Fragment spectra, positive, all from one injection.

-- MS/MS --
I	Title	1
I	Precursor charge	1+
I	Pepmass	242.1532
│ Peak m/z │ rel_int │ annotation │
│ 69.071 │ 6 │ C5H9+ │
│ 81.034 │ 14 │ C5H5O+ │
│ 86.097 │ 11 │ C5H12N+ │
│ 88.076 │ 7 │ C4H10NO+ │
│ 91.055 │ 100 │ C7H7+ │
│ 128.035 │ 28 │  │
│ 134.097 │ 7 │ C9H12N+ │
│ 144.102 │ 9 │  │
│ 150.092 │ 17 │ C9H12NO+ │
│ 152.058 │ 12 │  │
│ 169.134 │ 6 │  │
│ 181.102 │ 17 │ C14H13+ │
│ 182.155 │ 6 │  │
│ 187.124 │ 14 │  │
│ 196.097 │ 39 │  │
│ 196.134 │ 5 │  │
│ 197.129 │ 13 │  │
│ 215.070 │ 7 │  │
│ 215.119 │ 16 │  │
│ 224.092 │ 30 │  │
│ 224.128 │ 4 │  │
│ 242.156 │ 60 │ precursor │
ID: Composition C16H20NO+; not identified further. Class: Benzene and substituted derivatives. RT 514 s.

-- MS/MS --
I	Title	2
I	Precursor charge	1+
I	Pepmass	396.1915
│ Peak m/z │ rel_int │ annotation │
│ 70.066 │ 18 │ C4H8N+ │
│ 72.082 │ 6 │ C4H10N+ │
│ 81.034 │ 8 │ C5H5O+ │
│ 86.097 │ 17 │ C5H12N+ │
│ 116.071 │ 10 │ C5H10NO2+ │
│ 120.082 │ 10 │ C8H10N+ │
│ 138.053 │ 13 │  │
│ 147.092 │ 10 │ C9H11N2+ │
│ 154.087 │ 7 │ C8H12NO2+ │
│ 161.108 │ 17 │ C10H13N2+ │
│ 187.087 │ 56 │ C11H11N2O+ │
│ 236.177 │ 12 │  │
│ 237.180 │ 7 │  │
│ 253.085 │ 8 │ C14H11N3O2+• │
│ 281.092 │ 5 │  │
│ 299.101 │ 26 │  │
│ 325.176 │ 6 │  │
│ 335.117 │ 11 │ C20H17NO4+• │
│ 352.167 │ 21 │ C20H22N3O3+ │
│ 353.129 │ 7 │  │
│ 378.153 │ 11 │  │
│ 396.194 │ 100 │ precursor │
ID: Composition C22H26N3O4+; not identified further. Another ion of the same compound would help confirm this. RT 518 s.

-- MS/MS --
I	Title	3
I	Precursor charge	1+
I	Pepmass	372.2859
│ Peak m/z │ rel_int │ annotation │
│ 70.066 │ 6 │ C4H8N+ │
│ 86.097 │ 10 │ C5H12N+ │
│ 100.113 │ 100 │ C6H14N+ │
│ 137.060 │ 7 │ C8H9O2+ │
│ 175.076 │ 10 │ C11H11O2+ │
│ 213.197 │ 8 │ C12H25N2O+ │
│ 214.108 │ 4 │ C10H16NO4+ │
│ 219.066 │ 8 │  │
ID: Likely formula C19H37N3O4 ([M+H]+, ion C19H38N3O4+). RT 517 s.

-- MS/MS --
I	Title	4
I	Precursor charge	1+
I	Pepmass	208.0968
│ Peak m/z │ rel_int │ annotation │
│ 84.960 │ 7 │  │
│ 120.081 │ 100 │ C8H10N+ phenylalanine immonium │
│ 162.092 │ 19 │ C10H12NO+ │
│ 166.087 │ 43 │ C9H12NO2+ │
│ 208.097 │ 10 │ precursor │
ID: Neutral formula C11H13NO3 ([M+H]+); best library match N-acetylphenylalanine, SMILES CC(O)=NC(Cc1ccccc1)C(=O)O. RT 518 s.

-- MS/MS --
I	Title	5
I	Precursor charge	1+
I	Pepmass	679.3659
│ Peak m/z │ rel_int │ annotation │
│ 70.066 │ 53 │ C4H8N+ │
│ 86.097 │ 100 │ C5H12N+ │
│ 110.072 │ 4 │ C5H8N3+ │
│ 116.071 │ 5 │ C5H10NO2+ │
│ 169.134 │ 7 │ C9H17N2O+ │
│ 199.180 │ 6 │  │
│ 209.093 │ 5 │ C10H13N2O3+ │
│ 227.103 │ 7 │ C10H15N2O4+ │
│ 244.130 │ 5 │ C10H18N3O4+ │
│ 245.114 │ 88 │ C10H17N2O5+ │
│ 294.183 │ 13 │ C15H24N3O3+ │
ID: Composition C32H51N6O10+; not identified further. Class: Polypeptides. RT 518 s.

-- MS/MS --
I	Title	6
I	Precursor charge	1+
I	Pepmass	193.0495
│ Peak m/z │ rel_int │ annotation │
│ 95.013 │ 5 │ C5H3O2+ │
│ 147.044 │ 11 │ C9H7O2+ │
│ 175.039 │ 100 │ C10H7O3+ │
│ 193.050 │ 49 │ precursor │
ID: Likely formula C10H8O4 ([M+H]+, ion C10H9O4+). RT 517 s.
Possible structures for C10H8O4 [M+H]+ (probability): furan-2-yl-[5-(hydroxymethyl)furan-2-yl]methanone, O=C(c1ccco1)c1ccc(CO)o1 0.21; Furoin, O=C(c1ccco1)C(O)c1ccco1 0.07; not listed 0.72

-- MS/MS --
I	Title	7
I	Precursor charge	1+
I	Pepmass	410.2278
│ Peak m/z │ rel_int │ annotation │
│ 70.066 │ 100 │ C4H8N+ │
│ 72.081 │ 8 │ C4H10N+ │
│ 81.034 │ 18 │ C5H5O+ │
│ 86.097 │ 22 │ C5H12N+ │
│ 110.072 │ 7 │ C5H8N3+ │
│ 116.071 │ 9 │ C5H10NO2+ │
│ 123.044 │ 9 │ C7H7O2+ │
│ 126.056 │ 7 │ C6H8NO2+ │
│ 136.040 │ 6 │ C7H6NO2+ │
│ 154.087 │ 97 │ C8H12NO2+ │
│ 158.118 │ 6 │ C8H16NO2+ │
│ 179.071 │ 30 │ C10H11O3+ │
│ 229.134 │ 6 │ C14H17N2O+ │
│ 229.156 │ 6 │ C11H21N2O3+ │
│ 230.139 │ 13 │ C11H20NO4+ │
│ 251.140 │ 74 │ C13H19N2O3+ │
│ 270.190 │ 8 │  │
│ 279.135 │ 17 │ C14H19N2O4+ │
│ 297.109 │ 7 │ C13H17N2O6+ │
│ 299.200 │ 6 │  │
│ 323.136 │ 9 │  │
│ 410.227 │ 12 │ precursor │
ID: Likely formula C20H31N3O6 ([M+H]+, ion C20H32N3O6+). RT 516 s.

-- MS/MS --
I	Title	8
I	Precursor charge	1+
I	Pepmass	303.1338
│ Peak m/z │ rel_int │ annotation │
│ 70.066 │ 14 │ C4H8N+ │
│ 72.082 │ 17 │ C4H10N+ │
│ 86.097 │ 64 │ C5H12N+ │
│ 110.060 │ 24 │ C6H8NO+ │
│ 121.065 │ 18 │ C8H9O+ │
│ 132.102 │ 13 │ C6H14NO2+ │
│ 138.056 │ 19 │ C7H8NO2+ │
│ 144.066 │ 12 │ C6H10NO3+ │
│ 177.103 │ 45 │ C10H13N2O+ │
│ 188.071 │ 23 │ C11H10NO2+ │
│ 216.066 │ 26 │ C12H10NO3+ │
│ 226.087 │ 33 │ C14H12NO2+ │
│ 240.102 │ 13 │ C15H14NO2+ │
│ 257.092 │ 33 │ C14H13N2O3+ │
│ 257.163 │ 15 │  │
│ 258.112 │ 12 │  │
│ 268.098 │ 69 │ C16H14NO3+ │
│ 275.139 │ 19 │ C15H19N2O3+ │
│ 285.125 │ 14 │ C16H17N2O3+ │
│ 286.108 │ 92 │ C16H16NO4+ │
│ 286.145 │ 50 │  │
│ 303.135 │ 100 │ precursor │
ID: Composition C16H19N2O4+; not identified further. RT 515 s.

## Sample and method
Source given for the study: cereal vinegar sediment (food)
Mass spectrometer: Q Exactive HF-X
Material: cereal vinegar sediment
Extract: 80% methanol
Method: positive mode, HSS T3, Q Exactive HF-X
Study: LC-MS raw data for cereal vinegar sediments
Tags: cereal vinegar sediment, LC-MS
